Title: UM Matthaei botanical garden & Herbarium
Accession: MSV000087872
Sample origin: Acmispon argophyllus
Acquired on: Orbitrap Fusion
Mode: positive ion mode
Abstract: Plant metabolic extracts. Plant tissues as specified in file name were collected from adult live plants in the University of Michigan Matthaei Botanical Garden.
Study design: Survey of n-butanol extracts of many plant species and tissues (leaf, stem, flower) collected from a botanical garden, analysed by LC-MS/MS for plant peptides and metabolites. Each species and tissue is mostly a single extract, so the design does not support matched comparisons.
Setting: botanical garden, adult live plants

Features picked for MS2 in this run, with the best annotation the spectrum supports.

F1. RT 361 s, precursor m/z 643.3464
95.0859 (10, C7H11+), 109.1015 (15, C8H13+), 119.0860 (7, C9H11+), 121.1013 (10, C9H13+), 133.1013 (8, C10H13+), 135.1169 (8, C10H15+), 147.1169 (8, C11H15+), 149.1325 (11), 159.0287 (16, C6H7O5+), 159.1170 (13, C12H15+), 161.1322 (12, C12H17+), 173.1323 (14, C13H17+), 175.1481 (9, C13H19+), 177.1635 (10, C13H21+), 187.1481 (17, C14H19+), 189.0907 (11, C12H13O2+), 189.1637 (25, C14H21+), 197.1322 (7, C15H17+), 199.1476 (11, C15H19+), 201.1637 (27, C15H21+), 203.1063 (8, C13H15O2+), 207.1015 (24, C12H15O3+), 215.1068 (17, C14H15O2+), 215.1429 (14, C15H19O+), 221.1172 (23, C13H17O3+), 229.1952 (13, C17H25+), 233.1171 (81, C14H17O3+), 243.1378 (44, C16H19O2+), 261.1483 (100, C16H21O3+), 409.2737 (10, C27H37O3+), 431.2941 (20, C30H39O2+), 437.3043 (11, C29H41O3+), 449.3051 (85, C30H41O3+), 467.3155 (57, C30H43O4+), 625.3384 (17, C36H49O9+), 643.3451 (12, precursor)
Interpretation: The ion is C36H51O10+. (p = 1.00)

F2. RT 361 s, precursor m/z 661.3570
95.0860 (12, C7H11+), 109.1014 (15, C8H13+), 121.1015 (9, C9H13+), 133.1015 (8, C10H13+), 135.1168 (10, C10H15+), 141.0182 (53, C6H5O4+), 147.1164 (7, C11H15+), 149.1325 (11), 159.0290 (10, C6H7O5+), 159.1171 (9, C12H15+), 161.1323 (11, C12H17+), 173.1321 (12, C13H17+), 175.1475 (7, C13H19+), 177.1637 (9, C13H21+), 187.1482 (11, C14H19+), 189.0907 (7, C12H13O2+), 189.1636 (16, C14H21+), 191.1790 (7, C14H23+), 199.1484 (8, C15H19+), 201.1640 (19, C15H21+), 207.1015 (21, C12H15O3+), 215.1069 (13, C14H15O2+), 219.1752 (8, C15H23O+), 221.1170 (25, C13H17O3+), 229.1955 (8, C17H25+), 233.1171 (74, C14H17O3+), 243.1378 (28, C16H19O2+), 261.1485 (76, C16H21O3+), 301.1800 (7, C19H25O3+), 375.3042 (8, C28H39+), 409.2729 (21, C27H37O3+), 431.2951 (16, C30H39O2+), 437.3053 (27, C29H41O3+), 449.3049 (95, C30H41O3+), 467.3153 (100, C30H43O4+), 485.3284 (9, C30H45O5+)
Interpretation: The ion is C36H53O11+. (p = 0.99)

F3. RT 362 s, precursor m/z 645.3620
95.0859 (19, C7H11+), 107.0858 (11, C8H11+), 109.1015 (26, C8H13+), 119.0859 (10, C9H11+), 121.1013 (16, C9H13+), 133.1012 (16, C10H13+), 135.1169 (18, C10H15+), 145.1010 (11, C11H13+), 147.1170 (12, C11H15+), 149.1325 (50), 159.0288 (37, C6H7O5+), 159.1168 (20, C12H15+), 161.1325 (29, C12H17+), 163.1482 (17, C12H19+), 173.1322 (15, C13H17+), 175.1482 (22, C13H19+), 177.1636 (19, C13H21+), 185.1327 (12, C14H17+), 187.1481 (19, C14H19+), 189.1638 (87, C14H21+), 191.1794 (21, C14H23+), 199.1482 (23, C15H19+), 201.1639 (30, C15H21+), 203.1433 (20, C14H19O+), 203.1796 (25, C15H23+), 215.1794 (24, C16H23+), 217.1585 (23, C15H21O+), 231.1376 (14, C15H19O2+), 245.1536 (32, C16H21O2+), 263.1640 (15, C16H23O3+), 275.1631 (23, C17H23O3+), 411.2896 (15, C27H39O3+), 433.3105 (22, C30H41O2+), 439.3207 (22, C29H43O3+), 451.3203 (100, C30H43O3+), 469.3319 (19, C30H45O4+)
Interpretation: The ion is C36H53O10+. (p = 0.96)

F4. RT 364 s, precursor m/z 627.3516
95.0858 (32, C7H11+), 107.0859 (14, C8H11+), 109.1016 (27, C8H13+), 119.0857 (15, C9H11+), 121.1015 (20, C9H13+), 133.1013 (21, C10H13+), 135.1169 (17, C10H15+), 145.1011 (15, C11H13+), 147.1167 (17, C11H15+), 149.1324 (39), 159.1164 (23, C12H15+), 161.1324 (23, C12H17+), 171.1169 (12, C13H15+), 173.1325 (17, C13H17+), 175.1479 (23, C13H19+), 177.1644 (11, C13H21+), 185.1326 (12, C14H17+), 187.1479 (16, C14H19+), 189.1636 (100, C14H21+), 191.1794 (14, C14H23+), 199.1491 (25, C15H19+), 201.1637 (33, C15H21+), 203.1429 (21, C14H19O+), 203.1793 (28, C15H23+), 215.1799 (19, C16H23+), 231.1374 (13, C15H19O2+), 233.1538 (10, C15H21O2+), 243.1375 (11, C16H19O2+), 245.1535 (22, C16H21O2+), 275.1633 (27, C17H23O3+), 365.1959 (37, C20H29O6+), 433.3117 (26, C30H41O2+), 451.3201 (91, C30H43O3+), 469.3264 (10), 609.3418 (19, C36H49O8+), 627.3485 (34, precursor)
Interpretation: The ion is C36H51O9+. (p = 0.99)

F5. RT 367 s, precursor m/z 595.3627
95.0860 (18, C7H11+), 107.0858 (14, C8H11+), 109.1014 (22, C8H13+), 119.0858 (13, C9H11+), 121.1014 (14, C9H13+), 133.1010 (17, C10H13+), 135.1168 (11, C10H15+), 145.1014 (10, C11H13+), 147.1166 (17, C11H15+), 149.1324 (20), 159.1170 (13, C12H15+), 161.1324 (17, C12H17+), 163.1483 (10, C12H19+), 173.1322 (20, C13H17+), 175.1481 (26, C13H19+), 177.1633 (16, C13H21+), 187.1478 (26, C14H19+), 189.1641 (19, C14H21+), 199.1474 (15, C15H19+), 201.1641 (13, C15H21+), 205.1590 (14, C14H21O+), 213.1644 (16, C16H21+), 215.1792 (21, C16H23+), 219.1747 (14, C15H23O+), 231.1743 (13, C16H23O+), 253.1947 (11, C19H25+), 259.2057 (11, C18H27O+), 269.1897 (12, C19H25O+), 285.2220 (11, C20H29O+), 287.0546 (63, C15H11O6+), 323.2385 (10, C23H31O+), 401.3197 (12, C30H41+), 419.3308 (78, C30H43O+), 437.3423 (23, C30H45O2+), 577.3533 (29, C36H49O6+), 595.3637 (100, precursor)
Interpretation: Tentative composition C36H51O7+. (p = 0.82)

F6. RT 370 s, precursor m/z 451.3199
81.0704 (2, C6H9+), 95.0859 (8, C7H11+), 107.0858 (4, C8H11+), 109.1014 (11, C8H13+), 119.0857 (4, C9H11+), 121.1013 (6, C9H13+), 123.1169 (2, C9H15+), 133.1012 (5, C10H13+), 135.1168 (4, C10H15+), 145.1011 (4, C11H13+), 147.1167 (5, C11H15+), 149.1325 (4), 159.1167 (6, C12H15+), 161.1324 (6, C12H17+), 163.1480 (3, C12H19+), 171.1166 (4, C13H15+), 173.1324 (7, C13H17+), 175.1480 (5, C13H19+), 177.1637 (4), 185.1322 (4, C14H17+), 187.1479 (6, C14H19+), 189.1636 (13, C14H21+), 199.1479 (4, C15H19+), 201.1636 (18, C15H21+), 203.1430 (4, C14H19O+), 203.1793 (11, C15H23+), 213.1635 (4), 215.1793 (16, C16H23+), 217.1590 (3), 217.1946 (3), 231.1376 (5, C15H19O2+), 233.1534 (4), 245.1533 (4, C16H21O2+), 405.3159 (5), 433.3098 (19, C30H41O2+), 451.3202 (100, precursor)
Interpretation: Level 3: related to the [M+H]+ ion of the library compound, CC(=CCCC(C)C1CCC2(C)C3=CCC4C(C)(C)C(=O)CCC4(C)C3CCC12C)C(=O)O, with -H4 (-4.0313 Da). Likely C30H42O3, observed as [M+H]+. The formula is firmer than the structure.

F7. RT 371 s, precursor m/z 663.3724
81.0703 (10, C6H9+), 95.0860 (21, C7H11+), 107.0859 (9, C8H11+), 109.1014 (24, C8H13+), 111.0806 (11, C7H11O+), 121.1013 (9, C9H13+), 133.1012 (10, C10H13+), 135.1169 (13, C10H15+), 141.0182 (89, C6H5O4+), 149.1325 (24), 159.0290 (17, C6H7O5+), 159.1166 (11, C12H15+), 161.1324 (17, C12H17+), 163.1481 (12, C12H19+), 173.1326 (13, C13H17+), 175.1479 (13, C13H19+), 177.1638 (16, C13H21+), 189.1639 (21, C14H21+), 201.1636 (19, C15H21+), 203.1431 (14, C14H19O+), 203.1796 (18, C15H23+), 207.1743 (13, C14H23O+), 215.1791 (20, C16H23+), 217.1585 (10, C15H21O+), 233.1889 (9), 245.1523 (9), 261.1481 (12, C16H21O3+), 275.1640 (33, C17H23O3+), 289.1781 (13), 303.1948 (12, C19H27O3+), 405.3155 (9, C29H41O+), 411.2877 (19), 433.3091 (24, C30H41O2+), 439.3198 (29, C29H43O3+), 451.3201 (100, C30H43O3+), 469.3304 (68, C30H45O4+)
Interpretation: Likely formula C36H54O11 ([M+H]+, ion C36H55O11+). (p = 0.92).
Chance of each structure for C36H54O11 [M+H]+: CC1(C(=O)O)CC(=O)C2(C)CCC3(C)C(=CCC4C5(C)CCC(OC6OC(C(=O)O)C(O)C(O)C6O)C(C)(CO)C5CCC43C)C2C1: 0.11; none of these: 0.89

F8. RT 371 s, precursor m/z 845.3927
269.0634 (8, C10H14NaO7+), 281.0623 (4, C11H14NaO7+), 299.0744 (7, C11H16NaO8+), 343.0634 (12, C12H16NaO10+), 361.0739 (63, C12H18NaO11+), 507.3078 (23, C30H44NaO5+), 746.2198 (2), 845.3925 (100, precursor)
Interpretation: Likely formula C42H62O16 ([M+Na]+, ion C42H62NaO16+). (p = 0.98).
Chance of each structure for C42H62O16 [M+Na]+: CC1=CCC(C(C)C2CCC3(C)C4CCC5C(C)(C(=O)O)C(OC6OC(C(=O)O)C(O)C(O)C6OC6OC(CO)C(O)C(O)C6O)CCC56CC46CCC23C)OC1=O: 0.09; Abrusoside d, CC1=CCC(C(C)C2CCC3(C)C4CCC5C(C)(C(=O)O)C(OC6OC(CO)C(O)C(O)C6OC6OC(C(=O)O)C(O)C(O)C6O)CCC56CC46CCC23C)OC1=O: 0.04; none of these: 0.87

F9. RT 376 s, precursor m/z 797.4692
83.0498 (8, C5H7O+), 85.0288 (11, C4H5O2+), 107.0859 (4), 109.1017 (4, C8H13+), 111.0445 (5, C6H7O2+), 111.0809 (5, C7H11O+), 125.0959 (8, C8H13O+), 129.0549 (5, C6H9O3+), 133.1014 (3), 139.1120 (3), 141.0183 (9, C6H5O4+), 145.0495 (3), 147.0643 (3), 149.1324 (5), 159.0288 (6, C6H7O5+), 161.1327 (4), 175.1485 (4, C13H19+), 177.1638 (4), 189.1636 (6, C14H21+), 193.1594 (4, C13H21O+), 201.1640 (5, C15H21+), 203.1793 (12, C15H23+), 215.1786 (4, C16H23+), 217.1947 (6, C16H25+), 219.1740 (7, C15H23O+), 233.1893 (7, C16H25O+), 285.2212 (3), 305.0853 (4), 381.3151 (3), 421.3468 (24, C30H45O+), 423.3631 (6, C30H47O+), 437.3427 (10, C30H45O2+), 439.3571 (100, C30H47O2+), 441.3715 (6, C30H49O2+), 457.3667 (10, C30H49O3+), 746.3074 (4)
Interpretation: Likely formula C42H68O14 ([M+H]+, ion C42H69O14+). Likely class: Prenol lipids. (p = 0.93)

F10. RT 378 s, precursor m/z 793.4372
85.0290 (11, C4H5O2+), 91.0399 (3), 97.0287 (4, C5H5O2+), 109.1015 (8, C8H13+), 111.0807 (5, C7H11O+), 121.1014 (6, C9H13+), 127.0389 (6, C6H7O3+), 141.0183 (23, C6H5O4+), 145.0492 (6, C6H9O4+), 149.1322 (5), 159.0282 (6, C6H7O5+), 159.1173 (5, C12H15+), 161.1315 (6), 163.1473 (4), 165.1280 (4, C11H17O+), 175.1494 (5), 177.1638 (7, C13H21+), 187.1475 (6, C14H19+), 193.1594 (6, C13H21O+), 205.1585 (7, C14H21O+), 213.1631 (5, C16H21+), 217.1595 (6, C15H21O+), 219.1746 (7, C15H23O+), 231.1744 (7, C16H23O+), 243.1727 (7), 257.1890 (4, C18H25O+), 325.2523 (5, C23H33O+), 361.2874 (4), 379.3013 (5, C27H39O+), 388.9564 (4), 409.3452 (5, C29H45O+), 419.3307 (45, C30H43O+), 437.3414 (100, C30H45O2+), 455.3469 (5), 595.3623 (7, C36H51O7+), 613.3680 (4)
Interpretation: The ion is C42H65O14+. (p = 0.99)

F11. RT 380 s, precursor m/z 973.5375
71.0498 (8, C4H7O+), 85.0289 (30, C4H5O2+), 95.0859 (10, C7H11+), 107.0859 (8, C8H11+), 109.1015 (10, C8H13+), 111.0444 (8, C6H7O2+), 129.0548 (22, C6H9O3+), 141.0180 (19, C6H5O4+), 147.0650 (8, C6H11O4+), 147.1168 (9, C11H15+), 149.1322 (12), 161.1326 (12, C12H17+), 163.1483 (8, C12H19+), 175.1478 (13, C13H19+), 177.1638 (13, C13H21+), 187.1480 (18, C14H19+), 189.1632 (15, C14H21+), 191.1787 (10, C14H23+), 201.1635 (15, C15H21+), 203.1792 (15, C15H23+), 205.1590 (14, C14H21O+), 215.1799 (18, C16H23+), 217.1950 (19, C16H25+), 219.1743 (16, C15H23O+), 229.1953 (10, C17H25+), 233.1908 (9, C16H25O+), 269.2254 (8, C20H29+), 287.2368 (12, C20H31O+), 363.3049 (8, C27H39+), 381.3145 (20, C27H41O+), 403.3358 (14, C30H43+), 421.3460 (98, C30H45O+), 439.3569 (100, C30H47O2+), 471.3876 (10), 597.3797 (16, C36H53O7+), 615.3912 (14, C36H55O8+)
Interpretation: Likely formula C49H80O19 ([M+H]+, ion C49H81O19+). (p = 0.99)

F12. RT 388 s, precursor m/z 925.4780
85.0289 (15, C4H5O2+), 95.0861 (4), 109.1016 (4), 111.0441 (3), 129.0548 (6, C6H9O3+), 141.0181 (9, C6H5O4+), 145.0494 (6, C6H9O4+), 147.0649 (4), 175.1485 (4), 215.1425 (5, C15H19O+), 229.1582 (6, C16H21O+), 393.3168 (7, C28H41O+), 405.3139 (20, C29H41O+), 423.3244 (100, C29H43O2+), 441.3356 (25, C29H45O3+), 581.3464 (7, C35H49O7+), 617.3724 (3)
Interpretation: The ion is C47H73O18+. (p = 0.98)

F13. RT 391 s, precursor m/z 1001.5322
71.0499 (4, C4H7O+), 83.0497 (5, C5H7O+), 85.0289 (21, C4H5O2+), 95.0858 (5, C7H11+), 109.1012 (4, C8H13+), 111.0441 (4), 129.0547 (11, C6H9O3+), 133.1013 (4), 141.0181 (21, C6H5O4+), 145.0285 (5, C9H5O2+), 145.0496 (5, C6H9O4+), 147.0651 (7, C6H11O4+), 147.1171 (3), 159.0289 (5, C6H7O5+), 163.1482 (3), 175.1482 (5, C13H19+), 177.0545 (69, C10H9O3+), 177.1632 (9, C13H21+), 189.1632 (7, C14H21+), 191.1796 (4, C14H23+), 201.1639 (7, C15H21+), 203.1795 (14, C15H23+), 207.1739 (3), 215.1806 (4), 217.1962 (10, C16H25+), 229.1944 (5, C17H25+), 243.2104 (6, C18H27+), 269.2272 (5, C20H29+), 339.1051 (4), 365.3210 (5, C27H41+), 405.3514 (25, C30H45+), 423.3620 (100, C30H47O+), 499.3766 (4), 581.3827 (11, C36H53O6+), 599.3936 (6, C36H55O7+)
Interpretation: Likely formula C50H80O20 ([M+H]+, ion C50H81O20+). (p = 0.94)

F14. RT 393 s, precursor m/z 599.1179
95.0861 (10), 107.0860 (7, C8H11+), 109.1015 (12), 121.1012 (7), 123.1174 (5), 133.1011 (5), 135.1168 (7), 141.0181 (6, C6H5O4+), 147.1173 (5), 149.1326 (8), 161.1323 (7), 163.1482 (8), 173.1332 (4), 175.1479 (8), 177.1636 (11), 187.1484 (6), 189.1637 (13), 191.1806 (5), 201.1635 (10), 203.1794 (15), 215.1797 (8), 217.1954 (9), 227.1790 (6), 229.1952 (7), 247.2058 (4), 271.0606 (5, C15H11O5+), 403.3365 (4), 405.3493 (23), 422.3532 (4), 423.3592 (19), 508.0805 (4), 539.0984 (14, C30H19O10+), 553.1129 (14, C31H21O10+), 571.1233 (34, C31H23O11+), 581.1075 (100, C32H21O11+), 581.3781 (29)
Interpretation: Likely formula C32H22O12 ([M+H]+, ion C32H23O12+). (p = 0.93)

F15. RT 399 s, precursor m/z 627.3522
95.0860 (23, C7H11+), 107.0857 (12, C8H11+), 109.1015 (23, C8H13+), 119.0860 (11, C9H11+), 121.1016 (16, C9H13+), 133.1013 (18, C10H13+), 135.1169 (16, C10H15+), 145.1011 (9, C11H13+), 147.1167 (18, C11H15+), 149.1326 (33), 159.1167 (18, C12H15+), 161.1326 (24, C12H17+), 163.1475 (10, C12H19+), 171.1167 (10, C13H15+), 173.1325 (18, C13H17+), 175.1481 (16, C13H19+), 177.1638 (10, C13H21+), 185.1321 (9, C14H17+), 187.1484 (15, C14H19+), 189.1638 (100, C14H21+), 199.1482 (14, C15H19+), 201.1637 (31, C15H21+), 203.1430 (16, C14H19O+), 203.1793 (26, C15H23+), 215.1794 (23, C16H23+), 217.1592 (16, C15H21O+), 231.1377 (13, C15H19O2+), 245.1535 (19, C16H21O2+), 257.1529 (9, C17H21O2+), 275.1644 (20, C17H23O3+), 365.1955 (31, C20H29O6+), 433.3105 (22, C30H41O2+), 451.3208 (94, C30H43O3+), 469.3334 (9, C30H45O4+), 609.3394 (13), 627.3458 (10)
Interpretation: The ion is C36H51O9+. (p = 0.99)

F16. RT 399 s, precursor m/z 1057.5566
85.0289 (17, C4H5O2+), 95.0859 (6, C7H11+), 97.0288 (7, C5H5O2+), 109.1015 (8, C8H13+), 111.0443 (5, C6H7O2+), 115.0392 (9, C5H7O3+), 129.0547 (10, C6H9O3+), 133.0495 (6, C5H9O4+), 133.1012 (3), 135.1169 (3), 141.0181 (11, C6H5O4+), 145.0494 (4), 147.0651 (5, C6H11O4+), 149.1325 (4), 159.0288 (4), 161.1325 (4), 163.1479 (3), 175.1481 (4), 177.1637 (7, C13H21+), 189.1636 (7, C14H21+), 191.1794 (4), 201.1636 (10, C15H21+), 203.1793 (13, C15H23+), 205.1590 (3), 215.1795 (5, C16H23+), 217.1949 (11, C16H25+), 229.1951 (4, C17H25+), 243.2106 (4, C18H27+), 257.2262 (4, C19H29+), 269.2264 (4, C20H29+), 365.3200 (7, C27H41+), 405.3513 (25, C30H45+), 423.3618 (100, C30H47O+), 581.3838 (9), 599.3945 (6, C36H55O7+)
Interpretation: The ion is C53H85O21+. (p = 0.94)

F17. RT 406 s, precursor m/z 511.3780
89.0238 (18, C3H5O3+), 95.0859 (29, C7H11+), 107.0858 (12, C8H11+), 109.1015 (25, C8H13+), 111.0807 (19, C7H11O+), 121.1013 (15, C9H13+), 123.1170 (14, C9H15+), 133.1013 (12, C10H13+), 135.1167 (18, C10H15+), 147.1168 (13, C11H15+), 149.1324 (28), 161.1323 (15, C12H17+), 163.1480 (21, C12H19+), 175.1482 (15, C13H19+), 177.1637 (19, C13H21+), 189.1636 (24, C14H21+), 191.1793 (12, C14H23+), 201.1639 (14, C15H21+), 203.1794 (37, C15H23+), 207.1741 (22, C14H23O+), 215.1792 (14, C16H23+), 217.1949 (25, C16H25+), 219.1745 (11, C15H23O+), 227.1790 (10, C17H23+), 229.1950 (23, C17H25+), 257.2263 (12, C19H29+), 269.2263 (14, C20H29+), 317.2108 (16, C20H29O3+), 357.2424 (11, C23H33O3+), 405.3513 (15, C30H45+), 423.3618 (100, C30H47O+), 481.3677 (14, C32H49O3+), 491.2402 (13), 493.3671 (12, C33H49O3+), 500.2455 (13), 511.3786 (45, precursor)
Interpretation: The ion is C33H51O4+. Likely class: Prenol lipids. (p = 0.99)

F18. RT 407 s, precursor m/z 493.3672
81.0704 (10, C6H9+), 93.0701 (6, C7H9+), 95.0860 (31, C7H11+), 107.0857 (14, C8H11+), 109.1015 (41, C8H13+), 119.0858 (14, C9H11+), 121.1013 (22, C9H13+), 123.1170 (13, C9H15+), 133.1011 (22, C10H13+), 135.1170 (16, C10H15+), 145.1011 (10, C11H13+), 147.1169 (13, C11H15+), 149.1327 (16), 159.1169 (10, C12H15+), 161.1323 (16, C12H17+), 163.1480 (12, C12H19+), 173.1322 (10, C13H17+), 175.1483 (19, C13H19+), 177.1641 (16, C13H21+), 187.1477 (8, C14H19+), 189.1638 (35, C14H21+), 191.1796 (12, C14H23+), 201.1640 (31, C15H21+), 203.1794 (66, C15H23+), 213.1638 (7, C16H21+), 215.1792 (30, C16H23+), 217.1947 (11, C16H25+), 227.1793 (8, C17H23+), 229.1949 (20, C17H25+), 241.1953 (6, C18H25+), 243.2096 (16), 255.2101 (8, C19H27+), 267.2104 (8, C20H27+), 317.2110 (7, C20H29O3+), 405.3510 (49, C30H45+), 493.3678 (100, precursor)
Interpretation: Tentative composition C33H49O3+. (p = 0.77)
